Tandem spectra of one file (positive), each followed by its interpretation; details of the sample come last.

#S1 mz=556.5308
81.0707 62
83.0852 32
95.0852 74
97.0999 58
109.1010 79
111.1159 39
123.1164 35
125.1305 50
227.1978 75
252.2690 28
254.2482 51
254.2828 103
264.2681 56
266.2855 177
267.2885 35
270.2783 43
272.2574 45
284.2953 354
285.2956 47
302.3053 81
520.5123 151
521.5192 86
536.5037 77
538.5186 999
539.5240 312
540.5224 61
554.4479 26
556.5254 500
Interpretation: [M+H]+ of C34H69NO4. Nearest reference: Cer 34:0;O3; the fit is partial. Belongs to ceramide. Retention 502 s.
Peak assignments: 556.5254 = precursor; 538.5186 = C34H68NO3+ loss of H2O; 520.5123 = C34H66NO2+ loss of 2 H2O; 302.3053 = C18H40NO2+; 284.2953 = C18H38NO+; 272.2574 = C16H34NO2+; 266.2855 = C18H36N+; 254.2828 = C17H36N+; 254.2482 = C16H32NO+; 123.1164 = C9H15+; 111.1159 = C8H15+; 109.1010 = C8H13+; 95.0852 = C7H11+

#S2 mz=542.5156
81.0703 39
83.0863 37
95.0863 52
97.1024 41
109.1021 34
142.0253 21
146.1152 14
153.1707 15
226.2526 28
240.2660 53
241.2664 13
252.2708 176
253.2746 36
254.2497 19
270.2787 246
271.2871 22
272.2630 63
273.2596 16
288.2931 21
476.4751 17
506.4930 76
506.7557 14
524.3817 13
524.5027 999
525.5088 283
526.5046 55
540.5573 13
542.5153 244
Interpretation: C33H68NO4+; most likely C33H67NO4 as [M+H]+. No structure assigned. Class: Sphingolipids. Estimated probability 0.99. Retention 503 s.
Peak assignments: 542.5153 = precursor; 524.5027 = C33H66NO3+ loss of H2O; 506.4930 = C33H64NO2+ loss of 2 H2O; 270.2787 = C17H36NO+; 95.0863 = C7H11+

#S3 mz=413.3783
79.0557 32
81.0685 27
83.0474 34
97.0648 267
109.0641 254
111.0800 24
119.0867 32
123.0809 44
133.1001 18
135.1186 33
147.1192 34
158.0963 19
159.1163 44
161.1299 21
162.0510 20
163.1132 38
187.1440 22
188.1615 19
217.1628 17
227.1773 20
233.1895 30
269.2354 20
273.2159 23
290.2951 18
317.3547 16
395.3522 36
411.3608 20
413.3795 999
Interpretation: Ion formula C29H49O+; adduct and structure open. Class: Steroids and steroid derivatives. Estimated probability 0.94. Retention 554 s.
Ranked candidates for C29H48O [M+H]+: CC(C)CCCC(C)C1CCC2C3C(CCC12C)C1(C)CCC(=O)C=C1CC3(C)C (9%); CCC1CC2=CC(=O)CCC2(C)C2CCC3(C)C(C(C)CCCC(C)C)CCC3C12 (5%); CC(C)C(C)CCC(C)C1CCC2C3C(C)CC4=CC(=O)CCC4(C)C3CCC12C (5%); none of these (81%)
Peak assignments: 413.3795 = precursor; 233.1895 = C16H25O+; 159.1163 = C12H15+; 123.0809 = C8H11O+; 111.0800 = C7H11O+; 109.0641 = C7H9O+; 97.0648 = C6H9O+

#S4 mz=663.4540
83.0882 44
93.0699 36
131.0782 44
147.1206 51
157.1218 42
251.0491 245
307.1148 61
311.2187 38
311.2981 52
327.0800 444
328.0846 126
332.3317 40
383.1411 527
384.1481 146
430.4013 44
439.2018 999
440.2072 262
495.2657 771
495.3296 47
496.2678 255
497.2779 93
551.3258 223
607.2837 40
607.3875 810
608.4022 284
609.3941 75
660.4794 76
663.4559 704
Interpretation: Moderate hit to Tris(2,4-di-tert-butylphenyl)phosphate, CC(C)(C)c1ccc(OP(=O)(Oc2ccc(C(C)(C)C)cc2C(C)(C)C)Oc2ccc(C(C)(C)C)cc2C(C)(C)C)c(C(C)(C)C)c1; C42H63O4P as [M+H]+. The formula is firmer than the structure. Class: Organic phosphoric acids and derivatives. Retention 564 s.
Peak assignments: 663.4559 = precursor; 607.3875 = C38H56O4P+ loss of C4H8; 551.3258 = C34H48O4P+; 495.2657 = C30H40O4P+; 439.2018 = C26H32O4P+; 384.1481 = C22H25O4P+•; 383.1411 = C22H24O4P+

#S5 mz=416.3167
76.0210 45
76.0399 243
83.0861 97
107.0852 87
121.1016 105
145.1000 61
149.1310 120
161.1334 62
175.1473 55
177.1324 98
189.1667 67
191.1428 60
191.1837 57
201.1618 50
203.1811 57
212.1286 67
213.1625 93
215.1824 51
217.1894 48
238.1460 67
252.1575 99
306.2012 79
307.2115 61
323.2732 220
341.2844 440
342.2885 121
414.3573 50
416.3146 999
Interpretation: Glycolithocholic acid, CC(CCC(=O)NCC(=O)O)C1CCC2C3CCC4CC(O)CCC4(C)C3CCC12C or a close isomer (C26H43NO4, [M+H-H2O]+). Class: Steroids and steroid derivatives. Estimated probability 0.95. Retention 565 s.
Ranked candidates for C26H43NO4 [M+H-H2O]+: Glycolithocholic acid, CC(CCC(=O)NCC(=O)O)C1CCC2C3CCC4CC(O)CCC4(C)C3CCC12C (44%); CC(CCC(=O)NCC(=O)O)C1CCC2C3C(O)CC4CCCCC4(C)C3CCC12C (in silico) (5%); none of these (51%)
Peak assignments: 416.3146 = precursor; 341.2844 = C24H37O+ loss of C2H5NO2; 323.2732 = C24H35+ loss of C2H7NO3; 213.1625 = C16H21+; 212.1286 = C11H18NO3+; 191.1428 = C13H19O+; 175.1473 = C13H19+; 161.1334 = C12H17+; 121.1016 = C9H13+; 107.0852 = C8H11+; 83.0861 = C6H11+; 76.0399 = C2H6NO2+

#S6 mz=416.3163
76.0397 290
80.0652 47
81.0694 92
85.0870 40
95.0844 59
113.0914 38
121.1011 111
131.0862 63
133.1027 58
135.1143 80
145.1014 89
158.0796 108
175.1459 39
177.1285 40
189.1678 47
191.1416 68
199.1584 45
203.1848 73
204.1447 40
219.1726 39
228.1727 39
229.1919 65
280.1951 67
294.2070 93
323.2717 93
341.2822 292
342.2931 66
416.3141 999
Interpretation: Glycolithocholic acid, CC(CCC(=O)NCC(=O)O)C1CCC2C3CCC4CC(O)CCC4(C)C3CCC12C or a close isomer (C26H43NO4, [M+H-H2O]+). Class: Steroids and steroid derivatives. Estimated probability 0.93. Retention 566 s.
Ranked candidates for C26H43NO4 [M+H-H2O]+: Glycolithocholic acid, CC(CCC(=O)NCC(=O)O)C1CCC2C3CCC4CC(O)CCC4(C)C3CCC12C (30%); CC(CCC(=O)NCC(=O)O)C1CCC2C3C(O)CC4CCCCC4(C)C3CCC12C (in silico) (3%); none of these (67%)
Peak assignments: 416.3141 = precursor; 342.2931 = C24H38O+•; 341.2822 = C24H37O+ loss of C2H5NO2; 323.2717 = C24H35+ loss of C2H7NO3; 294.2070 = C17H28NO3+; 177.1285 = C12H17O+; 145.1014 = C11H13+; 131.0862 = C10H11+; 121.1011 = C9H13+; 81.0694 = C6H9+; 76.0397 = C2H6NO2+

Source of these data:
Organism: Homo sapiens
Instrument: maXis
Method: RP C18 LC-MS/MS positive, maXis qTOF
Material: feces (swab extract)
Extract: 90% ethanol
Study: AMG 500 antibiotics 09222016
MassIVE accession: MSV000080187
